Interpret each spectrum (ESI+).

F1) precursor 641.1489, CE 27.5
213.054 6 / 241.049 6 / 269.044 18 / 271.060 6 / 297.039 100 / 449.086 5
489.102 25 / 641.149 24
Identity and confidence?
C31H29O15+; most likely C31H28O15 as [M+H]+. No structure assigned. (p = 0.71).
Fragment ions: m/z 641.149 C31H29O15+ (precursor); m/z 489.102 C23H21O12+; m/z 449.086 C24H17O9+; m/z 297.039 C16H9O6+; m/z 271.060 C15H11O5+; m/z 269.044 C15H9O5+; m/z 241.049 C14H9O4+; m/z 213.054 C13H9O3+

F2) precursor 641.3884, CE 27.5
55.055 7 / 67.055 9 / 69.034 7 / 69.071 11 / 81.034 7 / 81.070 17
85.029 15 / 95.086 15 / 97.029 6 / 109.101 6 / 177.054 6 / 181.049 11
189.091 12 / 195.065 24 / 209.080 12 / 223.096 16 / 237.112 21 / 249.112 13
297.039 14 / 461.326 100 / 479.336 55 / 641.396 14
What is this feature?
Ion formula C34H57O11+; adduct and structure open. (p = 0.95).
Fragment ions: m/z 641.396 C34H57O11+ (precursor); m/z 479.336 C28H47O6+; m/z 461.326 C28H45O5+; m/z 297.039 C16H9O6+; m/z 249.112 C14H17O4+; m/z 237.112 C13H17O4+; m/z 223.096 C12H15O4+; m/z 209.080 C11H13O4+; m/z 195.065 C10H11O4+; m/z 189.091 C12H13O2+; m/z 181.049 C9H9O4+; m/z 177.054 C10H9O3+; m/z 109.101 C8H13+; m/z 97.029 C5H5O2+; m/z 95.086 C7H11+; m/z 85.029 C4H5O2+; m/z 81.070 C6H9+; m/z 81.034 C5H5O+; m/z 69.071 C5H9+; m/z 69.034 C4H5O+; m/z 67.055 C5H7+; m/z 55.055 C4H7+

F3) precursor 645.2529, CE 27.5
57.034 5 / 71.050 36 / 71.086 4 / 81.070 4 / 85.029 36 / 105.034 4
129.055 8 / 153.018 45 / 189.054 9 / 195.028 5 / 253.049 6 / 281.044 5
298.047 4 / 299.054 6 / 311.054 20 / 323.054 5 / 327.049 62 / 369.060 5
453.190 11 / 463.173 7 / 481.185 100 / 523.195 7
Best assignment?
C33H41O13+; most likely C33H40O13 as [M+H]+. No structure assigned. (p = 0.94).
Fragment ions: m/z 523.195 C29H31O9+; m/z 481.185 C27H29O8+; m/z 453.190 C26H29O7+; m/z 369.060 C19H13O8+; m/z 327.049 C17H11O7+; m/z 323.054 C18H11O6+; m/z 311.054 C17H11O6+; m/z 299.054 C16H11O6+; m/z 281.044 C16H9O5+; m/z 253.049 C15H9O4+; m/z 195.028 C9H7O5+; m/z 189.054 C11H9O3+; m/z 153.018 C7H5O4+; m/z 129.055 C6H9O3+; m/z 105.034 C7H5O+; m/z 85.029 C4H5O2+; m/z 81.070 C6H9+; m/z 71.086 C5H11+; m/z 71.050 C4H7O+; m/z 57.034 C3H5O+

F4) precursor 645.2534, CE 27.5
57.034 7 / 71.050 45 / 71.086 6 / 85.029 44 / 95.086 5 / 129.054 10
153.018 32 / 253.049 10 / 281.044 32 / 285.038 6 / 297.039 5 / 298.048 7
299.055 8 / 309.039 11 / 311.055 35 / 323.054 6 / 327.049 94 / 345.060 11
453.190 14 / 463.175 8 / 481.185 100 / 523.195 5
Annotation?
C33H41O13+; most likely C33H40O13 as [M+H]+. No structure assigned. (p = 0.94).
Fragment ions: m/z 523.195 C29H31O9+; m/z 481.185 C27H29O8+; m/z 463.175 C27H27O7+; m/z 453.190 C26H29O7+; m/z 345.060 C17H13O8+; m/z 327.049 C17H11O7+; m/z 311.055 C17H11O6+; m/z 309.039 C17H9O6+; m/z 299.055 C16H11O6+; m/z 297.039 C16H9O6+; m/z 281.044 C16H9O5+; m/z 253.049 C15H9O4+; m/z 153.018 C7H5O4+; m/z 129.054 C6H9O3+; m/z 95.086 C7H11+; m/z 85.029 C4H5O2+; m/z 71.086 C5H11+; m/z 71.050 C4H7O+; m/z 57.034 C3H5O+

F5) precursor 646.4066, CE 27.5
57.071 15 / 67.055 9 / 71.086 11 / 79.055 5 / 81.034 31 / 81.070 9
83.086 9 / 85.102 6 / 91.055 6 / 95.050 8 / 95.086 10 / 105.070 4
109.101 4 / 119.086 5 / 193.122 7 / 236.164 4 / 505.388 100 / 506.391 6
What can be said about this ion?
Ion formula C33H61NO9P+; adduct and structure open. Class: Glycerophospholipids. (p = 0.98).
Fragment ions: m/z 505.388 C31H53O5+; m/z 236.164 C14H22NO2+; m/z 193.122 C12H17O2+; m/z 119.086 C9H11+; m/z 109.101 C8H13+; m/z 105.070 C8H9+; m/z 95.086 C7H11+; m/z 95.050 C6H7O+; m/z 91.055 C7H7+; m/z 85.102 C6H13+; m/z 83.086 C6H11+; m/z 81.070 C6H9+; m/z 81.034 C5H5O+; m/z 79.055 C6H7+; m/z 71.086 C5H11+; m/z 67.055 C5H7+; m/z 57.071 C4H9+

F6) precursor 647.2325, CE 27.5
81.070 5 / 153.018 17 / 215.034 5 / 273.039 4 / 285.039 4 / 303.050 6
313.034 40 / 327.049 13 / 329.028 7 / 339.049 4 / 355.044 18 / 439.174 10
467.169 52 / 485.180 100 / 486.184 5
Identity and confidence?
C32H39O14+; most likely C32H38O14 as [M+H]+. No structure assigned. Class: Flavonoids. (p = 0.98).
Fragment ions: m/z 485.180 C26H29O9+; m/z 467.169 C26H27O8+; m/z 439.174 C25H27O7+; m/z 355.044 C18H11O8+; m/z 339.049 C18H11O7+; m/z 327.049 C17H11O7+; m/z 313.034 C16H9O7+; m/z 303.050 C15H11O7+; m/z 285.039 C15H9O6+; m/z 273.039 C14H9O6+; m/z 215.034 C12H7O4+; m/z 153.018 C7H5O4+; m/z 81.070 C6H9+
Structure candidates for C32H38O14 [M+H]+, most likely first: CCCCCCCCCC1(O)Oc2c(O)ccc(-c3oc4cc(O)cc(O)c4c(=O)c3OC3OC(CO)C(O)C(O)C3O)c2C1=O: 13%; not listed: 87%

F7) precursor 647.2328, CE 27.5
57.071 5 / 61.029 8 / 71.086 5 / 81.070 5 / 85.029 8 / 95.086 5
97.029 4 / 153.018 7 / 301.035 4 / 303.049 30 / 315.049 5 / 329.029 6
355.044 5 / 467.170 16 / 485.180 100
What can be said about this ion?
C32H39O14+; most likely C32H38O14 as [M+H]+. No structure assigned. (p = 0.98).
Fragment ions: m/z 485.180 C26H29O9+; m/z 467.170 C26H27O8+; m/z 355.044 C18H11O8+; m/z 329.029 C16H9O8+; m/z 315.049 C16H11O7+; m/z 303.049 C15H11O7+; m/z 301.035 C15H9O7+; m/z 153.018 C7H5O4+; m/z 97.029 C5H5O2+; m/z 95.086 C7H11+; m/z 85.029 C4H5O2+; m/z 81.070 C6H9+; m/z 71.086 C5H11+; m/z 61.029 C2H5O2+; m/z 57.071 C4H9+
Structure candidates for C32H38O14 [M+H]+, most likely first: CCCCCCCCCC1(O)Oc2c(O)ccc(-c3oc4cc(O)cc(O)c4c(=O)c3OC3OC(CO)C(O)C(O)C3O)c2C1=O: 13%; not listed: 87%

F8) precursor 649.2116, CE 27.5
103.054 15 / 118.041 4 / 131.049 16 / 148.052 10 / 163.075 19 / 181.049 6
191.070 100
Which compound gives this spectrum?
Best ion formula, uncertain: C31H37O15+. (p = 0.79).
Fragment ions: m/z 191.070 C11H11O3+; m/z 181.049 C9H9O4+; m/z 163.075 C10H11O2+; m/z 131.049 C9H7O+; m/z 103.054 C8H7+

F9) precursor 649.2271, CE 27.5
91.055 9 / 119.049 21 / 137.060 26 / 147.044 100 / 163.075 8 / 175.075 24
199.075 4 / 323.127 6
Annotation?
Ion formula C35H37O12+; adduct and structure open. (p = 0.98).
Fragment ions: m/z 323.127 C20H19O4+; m/z 199.075 C13H11O2+; m/z 175.075 C11H11O2+; m/z 163.075 C10H11O2+; m/z 147.044 C9H7O2+; m/z 137.060 C8H9O2+; m/z 119.049 C8H7O+; m/z 91.055 C7H7+

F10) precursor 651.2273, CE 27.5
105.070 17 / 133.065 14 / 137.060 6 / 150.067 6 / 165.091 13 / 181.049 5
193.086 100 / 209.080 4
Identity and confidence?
Best ion formula, uncertain: C31H39O15+. (p = 0.61).
Fragment ions: m/z 209.080 C11H13O4+; m/z 193.086 C11H13O3+; m/z 181.049 C9H9O4+; m/z 165.091 C10H13O2+; m/z 137.060 C8H9O2+; m/z 133.065 C9H9O+; m/z 105.070 C8H9+

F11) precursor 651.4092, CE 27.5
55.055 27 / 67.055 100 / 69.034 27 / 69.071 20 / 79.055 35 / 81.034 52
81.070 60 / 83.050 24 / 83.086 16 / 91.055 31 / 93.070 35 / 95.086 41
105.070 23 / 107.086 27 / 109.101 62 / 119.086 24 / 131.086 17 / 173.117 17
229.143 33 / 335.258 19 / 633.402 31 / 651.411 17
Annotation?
Ion formula C36H59O10+; adduct and structure open. (p = 0.99).
Fragment ions: m/z 651.411 C36H59O10+ (precursor); m/z 633.402 C36H57O9+ (H2O lost); m/z 335.258 C21H35O3+; m/z 229.143 C12H21O4+; m/z 173.117 C9H17O3+; m/z 131.086 C10H11+; m/z 119.086 C9H11+; m/z 109.101 C8H13+; m/z 107.086 C8H11+; m/z 105.070 C8H9+; m/z 95.086 C7H11+; m/z 93.070 C7H9+; m/z 91.055 C7H7+; m/z 83.086 C6H11+; m/z 83.050 C5H7O+; m/z 81.070 C6H9+; m/z 81.034 C5H5O+; m/z 79.055 C6H7+; m/z 69.071 C5H9+; m/z 69.034 C4H5O+; m/z 67.055 C5H7+; m/z 55.055 C4H7+

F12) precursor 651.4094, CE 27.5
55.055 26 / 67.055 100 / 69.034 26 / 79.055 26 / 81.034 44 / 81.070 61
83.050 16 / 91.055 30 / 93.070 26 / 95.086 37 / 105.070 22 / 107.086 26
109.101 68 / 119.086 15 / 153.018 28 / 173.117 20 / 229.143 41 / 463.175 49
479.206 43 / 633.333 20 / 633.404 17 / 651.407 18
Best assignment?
Ion formula C36H59O10+; adduct and structure open. (p = 0.99).
Fragment ions: m/z 651.407 C36H59O10+ (precursor); m/z 229.143 C12H21O4+; m/z 173.117 C9H17O3+; m/z 153.018 C7H5O4+; m/z 119.086 C9H11+; m/z 109.101 C8H13+; m/z 107.086 C8H11+; m/z 105.070 C8H9+; m/z 95.086 C7H11+; m/z 93.070 C7H9+; m/z 91.055 C7H7+; m/z 83.050 C5H7O+; m/z 81.070 C6H9+; m/z 81.034 C5H5O+; m/z 79.055 C6H7+; m/z 69.034 C4H5O+; m/z 67.055 C5H7+; m/z 55.055 C4H7+

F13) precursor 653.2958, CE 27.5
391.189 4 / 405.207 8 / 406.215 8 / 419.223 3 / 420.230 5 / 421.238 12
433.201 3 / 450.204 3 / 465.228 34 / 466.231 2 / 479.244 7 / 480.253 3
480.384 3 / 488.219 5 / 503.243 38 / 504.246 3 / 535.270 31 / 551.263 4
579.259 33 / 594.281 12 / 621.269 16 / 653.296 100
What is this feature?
C37H41N4O7+; most likely C37H40N4O7 as [M+H]+. No structure assigned. Class: Tetrapyrroles and derivatives. (p = 0.92).
Fragment ions: m/z 653.296 C37H41N4O7+ (precursor); m/z 621.269 C36H37N4O6+ (CH4O lost); m/z 579.259 C34H35N4O5+ (C3H6O2 lost); m/z 488.219 C28H30N3O5+; m/z 480.253 C32H34NO3+; m/z 420.230 C25H30N3O3+
Structure candidates for C37H40N4O7 [M+H]+, most likely first: C=Cc1c(C)c2cc3nc(c4c5nc(cc6[nH]c(cc1[nH]2)c(C)c6CC)C(C)=C5C(=O)OC4(OC)C(=O)OC)C(CCC(=O)OC)C3C: 30%; C=Cc1c2[nH]c(c1C)C=C1N=C(C(=C(O)C(=O)OC)C3=NC(=CC4=NC(=C2)C(C)=C4CC)C(C)=C3C(=O)OC)C(CCC(=O)OC)C1C: 24%; CCC1=C(C=O)c2cc3[nH]c(cc4nc(c5c6[nH]c(cc1n2)c(C)c6C(=O)C5(OC)C(=O)OC)C(CCC(=O)OC)C4C)c(C)c3CC (in silico): 3%; not listed: 43%

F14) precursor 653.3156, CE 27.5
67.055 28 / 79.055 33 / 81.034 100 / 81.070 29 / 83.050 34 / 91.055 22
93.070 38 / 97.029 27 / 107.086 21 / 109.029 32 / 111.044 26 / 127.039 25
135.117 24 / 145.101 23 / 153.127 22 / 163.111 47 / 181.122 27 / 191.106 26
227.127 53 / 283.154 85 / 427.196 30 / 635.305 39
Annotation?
Best formula C33H48O13 as [M+H]+; not identified further.
Fragment ions: m/z 635.305 C33H47O12+ (H2O lost); m/z 427.196 C21H31O9+; m/z 283.154 C15H23O5+; m/z 227.127 C12H19O4+; m/z 191.106 C12H15O2+; m/z 181.122 C11H17O2+; m/z 163.111 C11H15O+; m/z 153.127 C10H17O+; m/z 145.101 C11H13+; m/z 135.117 C10H15+; m/z 127.039 C6H7O3+; m/z 111.044 C6H7O2+; m/z 109.029 C6H5O2+; m/z 107.086 C8H11+; m/z 97.029 C5H5O2+; m/z 93.070 C7H9+; m/z 91.055 C7H7+; m/z 83.050 C5H7O+; m/z 81.070 C6H9+; m/z 81.034 C5H5O+; m/z 79.055 C6H7+; m/z 67.055 C5H7+

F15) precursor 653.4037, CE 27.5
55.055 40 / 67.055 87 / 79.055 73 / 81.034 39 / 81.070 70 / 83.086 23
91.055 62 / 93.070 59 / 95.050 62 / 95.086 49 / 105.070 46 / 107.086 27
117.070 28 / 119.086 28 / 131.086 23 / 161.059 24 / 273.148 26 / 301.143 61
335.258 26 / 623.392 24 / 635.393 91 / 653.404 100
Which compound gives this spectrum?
Formula C39H56O8 ([M+H]+), rings plus double bonds: 12. No structure assigned.
Fragment ions: m/z 653.404 C39H57O8+ (precursor); m/z 635.393 C39H55O7+ (H2O lost); m/z 335.258 C21H35O3+; m/z 301.143 C18H21O4+; m/z 273.148 C17H21O3+; m/z 161.059 C10H9O2+; m/z 131.086 C10H11+; m/z 119.086 C9H11+; m/z 117.070 C9H9+; m/z 107.086 C8H11+; m/z 105.070 C8H9+; m/z 95.086 C7H11+; m/z 95.050 C6H7O+; m/z 93.070 C7H9+; m/z 91.055 C7H7+; m/z 83.086 C6H11+; m/z 81.070 C6H9+; m/z 81.034 C5H5O+; m/z 79.055 C6H7+; m/z 67.055 C5H7+; m/z 55.055 C4H7+

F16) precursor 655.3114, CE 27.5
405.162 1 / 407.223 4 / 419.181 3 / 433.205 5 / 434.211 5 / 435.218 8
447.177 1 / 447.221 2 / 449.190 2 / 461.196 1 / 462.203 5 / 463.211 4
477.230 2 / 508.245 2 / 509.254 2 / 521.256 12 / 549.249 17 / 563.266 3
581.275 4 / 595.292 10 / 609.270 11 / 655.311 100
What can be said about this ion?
C37H43N4O7+; most likely C37H42N4O7 as [M+H]+. No structure assigned. Class: Tetrapyrroles and derivatives. (p = 0.93).
Fragment ions: m/z 655.311 C37H43N4O7+ (precursor); m/z 609.270 C35H37N4O6+ (C2H6O lost); m/z 595.292 C35H39N4O5+ (C2H4O2 lost); m/z 581.275 C34H37N4O5+ (C3H6O2 lost); m/z 563.266 C34H35N4O4+ (C3H8O3 lost); m/z 549.249 C33H33N4O4+; m/z 521.256 C32H33N4O3+; m/z 508.245 C28H34N3O6+; m/z 463.211 C28H31O6+; m/z 462.203 C26H28N3O5+; m/z 461.196 C28H29O6+; m/z 449.190 C34H25O+; m/z 447.221 C31H29NO2+•; m/z 433.205 C30H27NO2+•; m/z 419.181 C21H27N2O7+; m/z 405.162 C27H21N2O2+

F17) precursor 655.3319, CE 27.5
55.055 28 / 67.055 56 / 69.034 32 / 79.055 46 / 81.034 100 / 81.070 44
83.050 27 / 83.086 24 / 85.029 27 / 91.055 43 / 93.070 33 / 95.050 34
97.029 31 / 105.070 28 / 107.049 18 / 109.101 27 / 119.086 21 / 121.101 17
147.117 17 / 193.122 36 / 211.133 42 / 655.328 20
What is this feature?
Level 3: related to the [M+H]+ ion of a known compound, C=C1CCC2C(C)(COC3OC(COC(=O)CC(=O)O)C(O)C(O)C3O)CCCC2(C)C1CCC1=CCOC1=O, with +C4H8O2 (+88.0524 Da). Likely C33H50O13, observed as [M+H]+. The scaffold is a hypothesis.
Fragment ions: m/z 655.328 C33H51O13+ (precursor); m/z 193.122 C12H17O2+; m/z 147.117 C11H15+; m/z 121.101 C9H13+; m/z 119.086 C9H11+; m/z 109.101 C8H13+; m/z 105.070 C8H9+; m/z 97.029 C5H5O2+; m/z 95.050 C6H7O+; m/z 93.070 C7H9+; m/z 91.055 C7H7+; m/z 85.029 C4H5O2+; m/z 83.086 C6H11+; m/z 83.050 C5H7O+; m/z 81.070 C6H9+; m/z 81.034 C5H5O+; m/z 79.055 C6H7+; m/z 69.034 C4H5O+; m/z 67.055 C5H7+; m/z 55.055 C4H7+

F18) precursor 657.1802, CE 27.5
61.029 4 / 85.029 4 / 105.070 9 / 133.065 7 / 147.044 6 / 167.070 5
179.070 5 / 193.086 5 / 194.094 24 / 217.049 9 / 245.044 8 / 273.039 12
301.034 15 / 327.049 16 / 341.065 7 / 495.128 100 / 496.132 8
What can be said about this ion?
C32H33O15+; most likely C32H32O15 as [M+H]+. No structure assigned. (p = 0.97).
Fragment ions: m/z 495.128 C26H23O10+; m/z 327.049 C17H11O7+; m/z 301.034 C15H9O7+; m/z 273.039 C14H9O6+; m/z 245.044 C13H9O5+; m/z 217.049 C12H9O4+; m/z 194.094 C11H14O3+•; m/z 193.086 C11H13O3+; m/z 179.070 C10H11O3+; m/z 167.070 C9H11O3+; m/z 147.044 C9H7O2+; m/z 133.065 C9H9O+; m/z 105.070 C8H9+; m/z 85.029 C4H5O2+; m/z 61.029 C2H5O2+

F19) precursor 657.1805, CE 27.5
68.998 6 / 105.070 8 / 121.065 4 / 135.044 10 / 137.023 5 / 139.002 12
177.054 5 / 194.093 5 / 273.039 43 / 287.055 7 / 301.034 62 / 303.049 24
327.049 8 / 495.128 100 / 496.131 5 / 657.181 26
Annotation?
C32H33O15+; most likely C32H32O15 as [M+H]+. No structure assigned. (p = 0.97).
Fragment ions: m/z 657.181 C32H33O15+ (precursor); m/z 495.128 C26H23O10+; m/z 327.049 C17H11O7+; m/z 303.049 C15H11O7+; m/z 301.034 C15H9O7+; m/z 287.055 C15H11O6+; m/z 273.039 C14H9O6+; m/z 177.054 C10H9O3+; m/z 137.023 C7H5O3+; m/z 135.044 C8H7O2+; m/z 121.065 C8H9O+; m/z 105.070 C8H9+; m/z 68.998 C3HO2+

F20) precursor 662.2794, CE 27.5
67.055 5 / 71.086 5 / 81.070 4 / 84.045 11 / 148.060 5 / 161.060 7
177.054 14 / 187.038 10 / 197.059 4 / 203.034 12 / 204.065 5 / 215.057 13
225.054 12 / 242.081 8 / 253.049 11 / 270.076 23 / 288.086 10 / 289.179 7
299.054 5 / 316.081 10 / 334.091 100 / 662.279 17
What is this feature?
No confident match or formula.

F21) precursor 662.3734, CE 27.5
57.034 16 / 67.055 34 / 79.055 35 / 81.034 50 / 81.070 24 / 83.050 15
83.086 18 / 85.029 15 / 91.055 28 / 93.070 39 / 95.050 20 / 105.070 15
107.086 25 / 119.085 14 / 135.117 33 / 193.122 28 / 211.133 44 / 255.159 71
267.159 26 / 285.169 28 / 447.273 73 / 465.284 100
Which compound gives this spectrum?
C32H56NO13+; most likely C32H52O13 as [M+NH4]+. No structure assigned. (p = 0.93).
Fragment ions: m/z 465.284 C26H41O7+; m/z 285.169 C15H25O5+; m/z 267.159 C15H23O4+; m/z 255.159 C14H23O4+; m/z 211.133 C12H19O3+; m/z 193.122 C12H17O2+; m/z 135.117 C10H15+; m/z 119.085 C9H11+; m/z 107.086 C8H11+; m/z 105.070 C8H9+; m/z 95.050 C6H7O+; m/z 93.070 C7H9+; m/z 91.055 C7H7+; m/z 85.029 C4H5O2+; m/z 83.086 C6H11+; m/z 83.050 C5H7O+; m/z 81.070 C6H9+; m/z 81.034 C5H5O+; m/z 79.055 C6H7+; m/z 67.055 C5H7+; m/z 57.034 C3H5O+

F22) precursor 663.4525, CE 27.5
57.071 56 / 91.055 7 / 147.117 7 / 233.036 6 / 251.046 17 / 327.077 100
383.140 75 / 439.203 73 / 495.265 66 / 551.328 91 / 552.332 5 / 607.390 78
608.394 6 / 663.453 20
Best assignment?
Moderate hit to Tris(2,4-di-tert-butylphenyl)phosphate, CC(C)(C)c1ccc(OP(=O)(Oc2ccc(C(C)(C)C)cc2C(C)(C)C)Oc2ccc(C(C)(C)C)cc2C(C)(C)C)c(C(C)(C)C)c1; C42H63O4P as [M+H]+. The formula is firmer than the structure. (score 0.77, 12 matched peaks).
Fragment ions: m/z 663.453 C42H64O4P+ (precursor); m/z 607.390 C38H56O4P+ (C4H8 lost); m/z 551.328 C34H48O4P+; m/z 495.265 C30H40O4P+; m/z 439.203 C26H32O4P+; m/z 383.140 C22H24O4P+; m/z 327.077 C18H16O4P+

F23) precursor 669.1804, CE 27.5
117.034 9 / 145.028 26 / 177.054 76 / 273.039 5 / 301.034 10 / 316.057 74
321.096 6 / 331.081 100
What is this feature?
Ion formula C33H33O15+; adduct and structure open. (p = 1.00).
Fragment ions: m/z 331.081 C17H15O7+; m/z 321.096 C16H17O7+; m/z 316.057 C16H12O7+•; m/z 301.034 C15H9O7+; m/z 273.039 C14H9O6+; m/z 177.054 C10H9O3+; m/z 145.028 C9H5O2+; m/z 117.034 C8H5O+

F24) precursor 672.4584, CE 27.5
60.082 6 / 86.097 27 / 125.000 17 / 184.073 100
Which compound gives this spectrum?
Fragments are those of a phosphatidylcholine. Mass fits PC 28:3, C36H66NO8P, as [M+H]+.
Fragment ions: m/z 184.073 C5H15NO4P+; m/z 125.000 C2H6O4P+; m/z 86.097 C5H12N+; m/z 60.082 C3H10N+

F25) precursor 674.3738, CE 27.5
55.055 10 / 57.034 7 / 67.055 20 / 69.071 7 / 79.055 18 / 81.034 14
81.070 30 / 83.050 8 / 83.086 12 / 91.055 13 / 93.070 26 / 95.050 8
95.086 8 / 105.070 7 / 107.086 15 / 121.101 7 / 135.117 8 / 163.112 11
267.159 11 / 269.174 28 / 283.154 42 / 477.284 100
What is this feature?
C33H56NO13+; most likely C33H52O13 as [M+NH4]+. No structure assigned. (p = 0.96).
Fragment ions: m/z 477.284 C27H41O7+; m/z 283.154 C15H23O5+; m/z 269.174 C15H25O4+; m/z 267.159 C15H23O4+; m/z 163.112 C11H15O+; m/z 135.117 C10H15+; m/z 121.101 C9H13+; m/z 107.086 C8H11+; m/z 105.070 C8H9+; m/z 95.086 C7H11+; m/z 95.050 C6H7O+; m/z 93.070 C7H9+; m/z 91.055 C7H7+; m/z 83.086 C6H11+; m/z 83.050 C5H7O+; m/z 81.070 C6H9+; m/z 81.034 C5H5O+; m/z 79.055 C6H7+; m/z 69.071 C5H9+; m/z 67.055 C5H7+; m/z 57.034 C3H5O+; m/z 55.055 C4H7+

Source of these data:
Species named by the depositors: Houttuynia cordata
Instrument: Q Exactive
Data set: Reference metabolome of Houttuynia cordata, several tissues, redundant spectra removed
